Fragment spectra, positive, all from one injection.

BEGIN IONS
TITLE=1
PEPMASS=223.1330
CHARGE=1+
79.0544 16 C6H7+
81.0700 26 C6H9+
83.0493 47 C5H7O+
91.0543 10 C7H7+
93.0699 18 C7H9+
95.0856 23 C7H11+
97.0648 14 C6H9O+
107.0855 23 C8H11+
111.0441 100 C6H7O2+
117.0699 8 C9H9+
121.1012 9
125.0597 12 C7H9O2+
131.0855 9 C10H11+
145.1011 20 C11H13+
149.1325 18 C11H17+
159.1169 18 C12H15+
167.1431 37 C11H19O+
177.1273 12 C12H17O+
187.1117 11 C13H15O+
195.1380 16 C12H19O2+
205.1219 20 C13H17O2+
223.1327 19 precursor
END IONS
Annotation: Composition C13H19O3+; not identified further. (p = 1.00). RT = 5.5 min

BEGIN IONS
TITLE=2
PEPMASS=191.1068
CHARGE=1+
79.0544 7 C6H7+
91.0543 11 C7H7+
95.0492 15 C6H7O+
97.0649 5 C6H9O+
105.0700 5 C8H9+
107.0492 20 C7H7O+
109.0647 6 C7H9O+
117.0700 14 C9H9+
119.0856 4 C9H11+
121.1012 4
129.0698 11 C10H9+
131.0856 22 C10H11+
145.0648 13 C10H9O+
145.1012 35 C11H13+
147.0805 8 C10H11O+
149.0962 8 C10H13O+
155.0855 64 C12H11+
163.0753 4
163.1118 13 C11H15O+
167.9769 4
173.0961 89 C12H13O+
191.1066 100 precursor
END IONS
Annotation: Composition C12H15O2+; not identified further. (p = 1.00). RT = 5.2 min

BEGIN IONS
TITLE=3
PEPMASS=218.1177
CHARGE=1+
79.0544 3
81.0700 3
95.0855 6 C7H11+
105.0699 10 C8H9+
123.0804 42 C8H11O+
133.0647 4
141.0909 4 C8H13O2+
151.0753 100 C9H11O2+
169.0858 6
183.1015 28
187.0963 5
190.1225 6 C12H16NO+
201.1120 12
218.1176 18 precursor
END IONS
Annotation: Composition C13H16NO2+; not identified further. (p = 1.00). RT = 5.8 min

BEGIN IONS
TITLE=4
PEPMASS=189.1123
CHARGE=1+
79.0544 7 C6H7+
81.0701 8 C6H9+
83.0857 29 C6H11+
91.0543 12 C7H7+
93.0699 4 C7H9+
97.1012 99 C7H13+
107.0855 21 C8H11+
125.0961 100 C8H13O+
135.0804 8 C9H11O+
143.1066 5 C8H15O2+
153.0909 5 C9H13O2+
171.1017 8 C9H15O3+
189.1121 39 precursor
END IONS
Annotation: Putatively Azelaic acid (C9H16O4, [M+H]+): C(CCCCCC(=O)O)CC(=O)O. RT = 5.4 min

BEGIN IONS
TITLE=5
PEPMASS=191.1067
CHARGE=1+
79.0544 7 C6H7+
91.0542 9 C7H7+
93.0699 7 C7H9+
95.0491 13 C6H7O+
105.0696 8 C8H9+
107.0490 10 C7H7O+
107.0855 7 C8H11+
109.0647 13 C7H9O+
117.0697 9 C9H9+
119.0854 8 C9H11+
129.0698 11 C10H9+
131.0854 21 C10H11+
133.1011 8 C10H13+
145.0647 9 C10H9O+
145.1011 43 C11H13+
147.0803 7 C10H11O+
149.0963 6 C10H13O+
155.0854 72 C12H11+
163.1114 11 C11H15O+
173.0616 5
173.0960 89 C12H13O+
191.1063 100 precursor
END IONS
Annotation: Composition C12H15O2+; not identified further. (p = 1.00). RT = 5.7 min

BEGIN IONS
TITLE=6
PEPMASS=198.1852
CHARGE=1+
79.0544 5 C6H7+
81.0700 14 C6H9+
83.0856 22 C6H11+
86.0601 4 C4H8NO+
91.0542 22 C7H7+
93.0697 9 C7H9+
95.0855 14 C7H11+
97.0647 8 C6H9O+
97.1012 16 C7H13+
100.0756 6 C5H10NO+
107.0854 12 C8H11+
111.0806 7 C7H11O+
114.0913 6 C6H12NO+
121.1009 10
135.1167 12 C10H15+
136.0214 15
151.0083 7
163.1119 5
163.1479 20 C12H19+
179.9937 16
181.1585 11 C12H21O+
198.1847 100 precursor
END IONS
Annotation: Composition C12H24NO+; not identified further. (p = 1.00). RT = 5.6 min

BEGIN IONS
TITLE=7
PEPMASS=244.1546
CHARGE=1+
107.0490 7 C7H7O+
121.1010 3
131.0853 4 C10H11+
145.1010 9 C11H13+
155.0853 14 C12H11+
163.1116 7 C11H15O+
173.0959 30 C12H13O+
181.1221 5
191.1064 100 C12H15O2+
209.1170 31 C12H17O3+
227.1276 77 C12H19O4+
END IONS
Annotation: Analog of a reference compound (NC(CCCCCC(=O)O)CCCCC(=O)O); mass difference -2.0157, -H2. Ion C12H22NO4+, neutral C12H21NO4. The link is tentative. RT = 5.7 min

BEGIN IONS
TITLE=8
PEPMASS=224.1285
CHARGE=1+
81.0700 6 C6H9+
85.0649 75 C5H9O+
95.0492 8 C6H7O+
112.0757 58 C6H10NO+
113.0597 46 C6H9O2+
113.9638 9
133.0283 15
133.1010 7 C10H13+
147.0804 19 C10H11O+
151.0390 62 C8H7O3+
159.9689 7
161.0963 8 C11H13O+
161.1325 10
165.0910 12 C10H13O2+
171.1167 7
188.1060 10 C12H14NO+
189.0910 16 C12H13O2+
189.1273 9
206.1175 100 C12H16NO2+
207.1016 24 C12H15O3+
207.1378 7
224.1268 33 precursor
END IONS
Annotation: Composition C12H18NO3+; not identified further. (p = 0.98). RT = 5.2 min

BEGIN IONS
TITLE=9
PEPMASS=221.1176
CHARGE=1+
79.0544 10 C6H7+
91.0543 12 C7H7+
93.0699 14 C7H9+
101.0233 28 C4H5O3+
119.0856 10 C9H11+
121.1011 22
123.0442 12 C7H7O2+
125.0597 18 C7H9O2+
131.0855 8 C10H11+
133.1012 22 C10H13+
137.0597 8 C8H9O2+
147.1169 10 C11H15+
149.0233 19 C8H5O3+
149.0598 8 C9H9O2+
157.1011 18 C12H13+
161.0961 24 C11H13O+
175.1118 46 C12H15O+
179.1067 13 C11H15O2+
185.0960 15 C13H13O+
193.1225 11 C12H17O2+
203.1065 100 C13H15O2+
221.1173 74 precursor
END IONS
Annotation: Composition C13H17O3+; not identified further. (p = 1.00). RT = 5.2 min

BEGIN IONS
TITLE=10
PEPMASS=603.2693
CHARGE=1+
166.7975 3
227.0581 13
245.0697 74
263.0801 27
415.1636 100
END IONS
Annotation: Unassigned. RT = 5.4 min

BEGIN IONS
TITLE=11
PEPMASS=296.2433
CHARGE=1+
81.0698 5 C6H9+
87.0443 7 C4H7O2+
89.0597 57 C4H9O2+
91.0542 5 C7H7+
93.0698 5 C7H9+
95.0855 4 C7H11+
99.0442 4
101.0597 5 C5H9O2+
101.0962 8 C6H13O+
117.0909 5 C6H13O2+
121.0648 5 C8H9O+
133.0859 25 C6H13O3+
145.1011 4 C11H13+
145.1222 19 C8H17O2+
159.1171 5 C12H15+
177.1123 7
177.1275 5
187.1114 6
195.1226 17 C8H19O5+
205.1229 9
251.1853 100 C12H27O5+
260.1241 11
END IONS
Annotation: C14H34NO5+; most likely C14H30O5 as [M+NH4]+. No structure assigned. (p = 0.93). RT = 5.7 min.
Chance of each structure for C14H30O5 [M+NH4]+: 1-[2-[2-[2-(2-ethoxyethoxy)ethoxy]ethoxy]ethoxy]butane, CCCCOCCOCCOCCOCCOCC (0.36); not listed (0.64)

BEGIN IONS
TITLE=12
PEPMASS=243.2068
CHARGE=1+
149.1324 4
166.1590 15 C11H20N+
198.1487 4
212.1644 19 C12H22NO2+
226.1801 100 C13H24NO2+
243.2067 13 precursor
END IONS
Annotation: Composition C13H27N2O2+; not identified further. (p = 0.95). RT = 5.8 min.
Chance of each structure for C13H26N2O2 [M+H]+: CNC(=O)CCCCCCCCCCC(N)=O (in silico) (0.13); not listed (0.87)

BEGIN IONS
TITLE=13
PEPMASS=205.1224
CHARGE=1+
79.0543 14 C6H7+
81.0700 21 C6H9+
83.0857 18 C6H11+
91.0543 20 C7H7+
93.0699 14 C7H9+
105.0698 15 C8H9+
107.0491 16 C7H7O+
107.0857 12 C8H11+
117.0698 16 C9H9+
121.0648 16 C8H9O+
131.0855 23 C10H11+
135.1162 12 C10H15+
143.0853 15 C11H11+
145.0649 18 C10H9O+
145.1012 61 C11H13+
159.1168 58 C12H15+
163.1121 16 C11H15O+
164.0837 100 C10H12O2+•
169.1010 20 C13H13+
177.1272 25 C12H17O+
187.1114 63 C13H15O+
205.1219 87 precursor
END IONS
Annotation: Composition C13H17O2+; not identified further. (p = 1.00). RT = 5.5 min

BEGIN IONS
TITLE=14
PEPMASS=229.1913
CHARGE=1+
81.0700 4 C6H9+
83.0856 5 C6H11+
93.0698 4
107.0854 3
149.1324 15 C11H17+
166.1589 22 C11H20N+
167.1429 6 C11H19O+
184.1694 6 C11H22NO+
194.1537 8 C12H20NO+
212.1642 100 C12H22NO2+
229.1909 7 precursor
END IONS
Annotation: Composition C12H25N2O2+; not identified further. (p = 1.00). RT = 5.5 min.
Chance of each structure: Dodecanediamide, NC(=O)CCCCCCCCCCC(N)=O as [M+H]+ (0.44); 2,9-dimethyldecanediamide, CC(CCCCCCC(C)C(N)=O)C(N)=O as [M+H]+ (0.06); azacyclotridecane-2,13-dione, O=C1CCCCCCCCCCC(=O)N1 as [M+NH4]+ (0.04); not listed (0.46)

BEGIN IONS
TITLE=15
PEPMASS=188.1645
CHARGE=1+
79.0544 9 C6H7+
81.0701 22 C6H9+
83.0493 5 C5H7O+
83.0857 18 C6H11+
85.0649 6 C5H9O+
86.0601 6 C4H8NO+
86.0680 4
93.0699 27 C7H9+
95.0856 23 C7H11+
97.0649 30 C6H9O+
100.0757 12 C5H10NO+
107.0856 33 C8H11+
109.1012 14 C8H13+
111.0805 15 C7H11O+
111.1168 20 C8H15+
114.0914 9 C6H12NO+
128.1435 5 C8H18N+
134.1046 8
135.1168 100 C10H15+
153.1274 72 C10H17O+
170.1540 23 C10H20NO+
188.1637 6 precursor
END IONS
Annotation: Composition C10H22NO2+; not identified further. (p = 1.00). RT = 5.1 min

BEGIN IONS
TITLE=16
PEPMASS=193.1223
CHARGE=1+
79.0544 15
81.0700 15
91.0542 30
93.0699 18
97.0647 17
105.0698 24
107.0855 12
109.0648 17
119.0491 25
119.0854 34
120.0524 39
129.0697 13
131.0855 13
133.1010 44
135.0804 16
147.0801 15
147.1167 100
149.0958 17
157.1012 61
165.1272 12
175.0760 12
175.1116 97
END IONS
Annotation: No confident match or formula. RT = 5.6 min

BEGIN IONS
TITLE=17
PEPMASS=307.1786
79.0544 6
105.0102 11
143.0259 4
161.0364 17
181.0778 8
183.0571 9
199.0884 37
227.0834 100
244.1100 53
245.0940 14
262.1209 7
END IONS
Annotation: Unknown. RT = 5.4 min

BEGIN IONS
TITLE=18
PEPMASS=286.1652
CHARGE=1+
101.0597 13 C5H9O2+
111.0805 6 C7H11O+
125.0597 75 C7H9O2+
127.0753 21 C7H11O2+
129.0544 7 C6H9O3+
135.0804 6 C9H11O+
139.0753 12 C8H11O2+
149.0961 7 C10H13O+
177.0910 12 C11H13O2+
191.1066 14 C12H15O2+
205.1223 13 C13H17O2+
209.1172 40 C12H17O3+
215.1070 8 C14H15O2+
219.1017 13 C13H15O3+
223.1329 11 C13H19O3+
233.1182 14
233.1544 6
236.1281 10 C13H18NO3+
237.1124 6 C13H17O4+
250.1414 13
251.1278 93 C14H19O4+
269.1384 100 C14H21O5+
END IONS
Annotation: C14H24NO5+; most likely C14H20O5 as [M+NH4]+. No structure assigned. (p = 0.97). RT = 5.4 min.
Chance of each structure for C14H20O5 [M+NH4]+: CC1(C2CCC(C3(C)CCC(=O)O3)O2)CCC(=O)O1 (0.47); not listed (0.53)

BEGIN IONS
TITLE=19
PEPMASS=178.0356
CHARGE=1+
88.0216 100 C3H6NS+
119.0491 5
178.0355 13 precursor
END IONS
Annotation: Composition C6H12NOS2+; not identified further. (p = 0.97). RT = 5.4 min

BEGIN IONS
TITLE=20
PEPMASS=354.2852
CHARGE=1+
87.0441 47 C4H7O2+
99.0803 5 C6H11O+
101.0960 3
115.0754 7 C6H11O2+
117.0909 100 C6H13O2+
131.0702 11 C6H11O3+
175.1329 34 C9H19O3+
193.1435 6 C9H21O4+
219.1227 16
233.1749 8
237.1327 5
251.1851 3
309.2270 53 C15H33O6+
END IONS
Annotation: C17H40NO6+; most likely C17H36O6 as [M+NH4]+. No structure assigned. (p = 0.94). RT = 5.5 min.
Chance of each structure for C17H36O6 [M+NH4]+: CCOCC(C)OCC(C)OCC(C)OCC(C)OCC(C)O (0.43); CCOC(C)COC(C)COC(C)COC(C)COC(C)CO (0.11); CCOCCCOCCCOCCCOCCCOCCCO (in silico) (0.03); not listed (0.43)

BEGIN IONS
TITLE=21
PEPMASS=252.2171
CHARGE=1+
89.0597 86 C4H9O2+
93.0699 10 C7H9+
101.0597 7 C5H9O2+
101.0959 10 C6H13O+
133.0857 31 C6H13O3+
135.0804 9
145.1222 24
151.0966 46 C6H15O4+
153.0909 7
163.0759 7
199.0962 7
207.1016 6
207.1590 100 C10H23O4+
211.0954 18
217.0626 5
217.1222 6
229.0920 13
234.1297 26
235.0728 7
235.1332 5
247.1030 7
252.2174 16 precursor
END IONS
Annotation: C12H30NO4+; most likely C12H26O4 as [M+NH4]+. No structure assigned. (p = 0.90). RT = 5.3 min

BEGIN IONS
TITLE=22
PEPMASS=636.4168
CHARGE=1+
81.0701 11 C6H9+
87.0441 22 C4H7O2+
89.0598 100 C4H9O2+
99.0804 29 C6H11O+
107.0702 3
113.0958 5 C7H13O+
131.0700 3
133.0858 77 C6H13O3+
143.1065 14 C8H15O2+
151.0964 4
177.1119 17 C8H17O4+
187.1326 9 C10H19O3+
231.1599 4 C12H23O4+
239.1492 4 C10H23O6+
283.1754 5 C12H27O7+
619.3916 10 C28H59O14+
END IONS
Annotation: C28H62NO14+; most likely C28H58O14 as [M+NH4]+. No structure assigned. (p = 0.99). RT = 5.5 min

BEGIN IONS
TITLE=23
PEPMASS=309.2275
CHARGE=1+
83.0493 4
99.0804 5 C6H11O+
115.0755 4 C6H11O2+
117.0910 100 C6H13O2+
175.1329 17 C9H19O3+
193.1433 4
227.0592 9
245.0698 30
263.0805 12
END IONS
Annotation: C15H33O6+; most likely C15H32O6 as [M+H]+. No structure assigned. (p = 0.99). RT = 5.4 min.
Chance of each structure for C15H32O6 [M+H]+: OCCCOCCCOCCCOCCCOCCCO (0.09); PPG (5), CC(O)COC(C)COC(C)COC(C)COC(C)CO (0.06); not listed (0.85)

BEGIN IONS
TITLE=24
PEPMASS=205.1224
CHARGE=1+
79.0544 12 C6H7+
81.0701 13 C6H9+
91.0543 17 C7H7+
93.0700 12 C7H9+
105.0700 11 C8H9+
107.0492 14 C7H7O+
109.0648 14 C7H9O+
117.0696 10 C9H9+
121.0648 21 C8H9O+
131.0493 9 C9H7O+
131.0855 17 C10H11+
141.0697 13 C11H9+
145.1012 28 C11H13+
159.0807 8 C11H11O+
159.1169 35 C12H15+
161.0957 9 C11H13O+
163.1116 13 C11H15O+
169.1013 27 C13H13+
177.0914 9 C11H13O2+
177.1274 48 C12H17O+
187.1116 53 C13H15O+
205.1220 100 precursor
END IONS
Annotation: Composition C13H17O2+; not identified further. (p = 1.00). RT = 5.1 min

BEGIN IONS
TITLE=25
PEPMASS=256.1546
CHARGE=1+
83.0856 13 C6H11+
109.0284 9
110.0600 20
121.1011 14
133.1011 21 C10H13+
137.0597 11
138.0912 12
139.0753 22
147.1166 9 C11H15+
157.1013 19 C12H13+
161.0960 12 C11H13O+
175.1115 49 C12H15O+
185.0960 9 C13H13O+
192.1381 17 C12H18NO+
193.1223 39 C12H17O2+
202.1226 28 C13H16NO+
203.1065 87 C13H15O2+
220.1332 100 C13H18NO2+
221.1173 46 C13H17O3+
238.1437 95 C13H20NO3+
239.1277 20 C13H19O4+
256.1522 56 precursor
END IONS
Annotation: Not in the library, but it fragments like Cycloheximide (CC1CC(C)C(=O)C(C(O)CC2CC(=O)NC(=O)C2)C1) offset by -26.0157 = -C2H2. Likely C13H21NO4, observed as [M+H]+. The link is tentative. RT = 5.2 min

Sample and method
Source given for the study: environmental samples
Acquired on: Q Exactive
Study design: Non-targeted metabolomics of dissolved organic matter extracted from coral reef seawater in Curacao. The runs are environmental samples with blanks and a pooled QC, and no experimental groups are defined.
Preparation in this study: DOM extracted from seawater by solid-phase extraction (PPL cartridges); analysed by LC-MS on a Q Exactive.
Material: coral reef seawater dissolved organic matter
Setting: coral reef
Method: Q Exactive LC-MS
Extract: solid-phase extraction (PPL)
Data set: DOM - Curacao Coral Reef
